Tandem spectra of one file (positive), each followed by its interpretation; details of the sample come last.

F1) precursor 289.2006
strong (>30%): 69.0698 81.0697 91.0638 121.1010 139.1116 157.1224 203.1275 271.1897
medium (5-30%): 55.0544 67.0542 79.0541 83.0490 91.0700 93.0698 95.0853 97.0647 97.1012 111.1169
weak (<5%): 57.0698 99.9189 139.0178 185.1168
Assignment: C15H29O5+; most likely C15H28O5 as [M+H]+. No structure assigned. RT = 5.9 min.
Ranked candidates for C15H28O5 [M+H]+: neopentyl glycol sebacate, CC(C)(CO)COC(=O)CCCCCCCCC(=O)O: 0.50; 10-(5-hydroxypentoxy)-10-oxodecanoic acid, O=C(O)CCCCCCCCC(=O)OCCCCCO: 0.04; 10-(4-hydroxypentoxy)-10-oxodecanoic acid, CC(O)CCCOC(=O)CCCCCCCCC(=O)O: 0.04; other: 0.42
Annotated peaks: m/z 55.0544 C4H7+; m/z 57.0698 C4H9+; m/z 67.0542 C5H7+; m/z 69.0698 C5H9+; m/z 79.0541 C6H7+; m/z 81.0697 C6H9+; m/z 83.0490 C5H7O+; m/z 93.0698 C7H9+; m/z 95.0853 C7H11+; m/z 97.0647 C6H9O+; m/z 97.1012 C7H13+; m/z 111.1169 C8H15+; m/z 121.1010 C9H13+; m/z 139.1116 C9H15O+; m/z 157.1224 C9H17O2+; m/z 185.1168 C10H17O3+; m/z 203.1275 C10H19O4+; m/z 271.1897 C15H27O4+

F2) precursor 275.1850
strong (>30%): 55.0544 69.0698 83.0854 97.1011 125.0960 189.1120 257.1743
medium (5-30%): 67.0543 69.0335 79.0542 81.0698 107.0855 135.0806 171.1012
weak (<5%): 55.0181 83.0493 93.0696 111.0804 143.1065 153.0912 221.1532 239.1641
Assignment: C14H27O5+; most likely C14H26O5 as [M+H]+. No structure assigned. RT = 5.6 min.
Ranked candidates for C14H26O5 [M+H]+: neopentyl glycol azelate, CC(C)(CO)COC(=O)CCCCCCCC(=O)O: 0.30; 9-(5-hydroxypentoxy)-9-oxononanoic acid, O=C(O)CCCCCCCC(=O)OCCCCCO: 0.09; other: 0.61
Annotated peaks: m/z 55.0544 C4H7+; m/z 67.0543 C5H7+; m/z 69.0335 C4H5O+; m/z 69.0698 C5H9+; m/z 79.0542 C6H7+; m/z 81.0698 C6H9+; m/z 83.0854 C6H11+; m/z 97.1011 C7H13+; m/z 107.0855 C8H11+; m/z 125.0960 C8H13O+; m/z 135.0806 C9H11O+; m/z 171.1012 C9H15O3+; m/z 189.1120 C9H17O4+; m/z 239.1641 C14H23O3+; m/z 257.1743 C14H25O4+

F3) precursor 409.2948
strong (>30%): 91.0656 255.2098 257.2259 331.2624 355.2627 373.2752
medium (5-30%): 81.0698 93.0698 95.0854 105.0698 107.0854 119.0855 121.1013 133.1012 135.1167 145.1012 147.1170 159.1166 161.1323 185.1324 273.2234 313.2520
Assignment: C24H41O5+; most likely C24H40O5 as [M+H]+. No structure assigned. RT = 6.2 min.
Annotated peaks: m/z 81.0698 C6H9+; m/z 93.0698 C7H9+; m/z 95.0854 C7H11+; m/z 105.0698 C8H9+; m/z 107.0854 C8H11+; m/z 119.0855 C9H11+; m/z 121.1013 C9H13+; m/z 133.1012 C10H13+; m/z 135.1167 C10H15+; m/z 145.1012 C11H13+; m/z 147.1170 C11H15+; m/z 159.1166 C12H15+; m/z 161.1323 C12H17+; m/z 185.1324 C14H17+; m/z 257.2259 C19H29+; m/z 313.2520 C22H33O+; m/z 331.2624 C22H35O2+; m/z 355.2627 C24H35O2+

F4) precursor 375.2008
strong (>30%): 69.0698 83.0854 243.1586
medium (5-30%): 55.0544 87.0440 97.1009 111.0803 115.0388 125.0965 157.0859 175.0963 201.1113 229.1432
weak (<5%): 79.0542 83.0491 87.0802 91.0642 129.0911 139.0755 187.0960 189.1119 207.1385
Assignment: Tentative composition C18H31O8+. RT = 5.7 min.
Annotated peaks: m/z 55.0544 C4H7+; m/z 69.0698 C5H9+; m/z 83.0854 C6H11+; m/z 87.0440 C4H7O2+; m/z 97.1009 C7H13+; m/z 111.0803 C7H11O+; m/z 115.0388 C5H7O3+; m/z 125.0965 C8H13O+; m/z 157.0859 C8H13O3+; m/z 175.0963 C8H15O4+; m/z 187.0960 C9H15O4+; m/z 201.1113 C10H17O4+; m/z 229.1432 C12H21O4+; m/z 243.1586 C13H23O4+

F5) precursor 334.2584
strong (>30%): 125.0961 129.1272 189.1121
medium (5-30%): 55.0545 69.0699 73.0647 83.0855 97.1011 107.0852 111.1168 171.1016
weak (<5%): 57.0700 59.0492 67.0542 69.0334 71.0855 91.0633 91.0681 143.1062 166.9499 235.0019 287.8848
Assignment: C17H36NO5+; most likely C17H32O5 as [M+NH4]+. No structure assigned. RT = 6.5 min.
Annotated peaks: m/z 55.0545 C4H7+; m/z 57.0700 C4H9+; m/z 69.0699 C5H9+; m/z 73.0647 C4H9O+; m/z 83.0855 C6H11+; m/z 97.1011 C7H13+; m/z 107.0852 C8H11+; m/z 111.1168 C8H15+; m/z 125.0961 C8H13O+; m/z 129.1272 C8H17O+; m/z 171.1016 C9H15O3+; m/z 189.1121 C9H17O4+

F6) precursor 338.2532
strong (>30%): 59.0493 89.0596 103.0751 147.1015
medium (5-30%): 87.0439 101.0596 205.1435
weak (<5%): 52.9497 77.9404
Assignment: Tentative composition C16H36NO6+. RT = 5.9 min.
Annotated peaks: m/z 59.0493 C3H7O+; m/z 87.0439 C4H7O2+; m/z 89.0596 C4H9O2+; m/z 101.0596 C5H9O2+; m/z 103.0751 C5H11O2+; m/z 147.1015 C7H15O3+; m/z 205.1435 C10H21O4+

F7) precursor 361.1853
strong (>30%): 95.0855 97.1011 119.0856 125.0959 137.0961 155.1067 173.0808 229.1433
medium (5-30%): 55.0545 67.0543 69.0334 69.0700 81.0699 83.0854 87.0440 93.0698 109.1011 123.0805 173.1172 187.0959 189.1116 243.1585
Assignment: Tentative composition C17H29O8+. RT = 5.5 min.
Annotated peaks: m/z 55.0545 C4H7+; m/z 67.0543 C5H7+; m/z 69.0334 C4H5O+; m/z 69.0700 C5H9+; m/z 81.0699 C6H9+; m/z 83.0854 C6H11+; m/z 87.0440 C4H7O2+; m/z 93.0698 C7H9+; m/z 95.0855 C7H11+; m/z 97.1011 C7H13+; m/z 109.1011 C8H13+; m/z 119.0856 C9H11+; m/z 123.0805 C8H11O+; m/z 125.0959 C8H13O+; m/z 137.0961 C9H13O+; m/z 155.1067 C9H15O2+; m/z 173.0808 C8H13O4+; m/z 173.1172 C9H17O3+; m/z 187.0959 C9H15O4+; m/z 189.1116 C9H17O4+; m/z 229.1433 C12H21O4+; m/z 243.1585 C13H23O4+

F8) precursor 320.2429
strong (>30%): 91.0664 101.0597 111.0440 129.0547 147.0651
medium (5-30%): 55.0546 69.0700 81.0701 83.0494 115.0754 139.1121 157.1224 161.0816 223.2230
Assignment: C16H34NO5+; most likely C16H30O5 as [M+NH4]+. No structure assigned. RT = 5.6 min.
Annotated peaks: m/z 55.0546 C4H7+; m/z 69.0700 C5H9+; m/z 81.0701 C6H9+; m/z 83.0494 C5H7O+; m/z 101.0597 C5H9O2+; m/z 111.0440 C6H7O2+; m/z 115.0754 C6H11O2+; m/z 129.0547 C6H9O3+; m/z 139.1121 C9H15O+; m/z 147.0651 C6H11O4+; m/z 157.1224 C9H17O2+; m/z 161.0816 C7H13O4+

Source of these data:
Sample origin: Mus musculus
Mass spectrometer: Q Exactive
Run details: material: blood serum; extract: 70% methanol; genotype: Baat knockout
Study: BAAT knockout mouse metabolome
Accession: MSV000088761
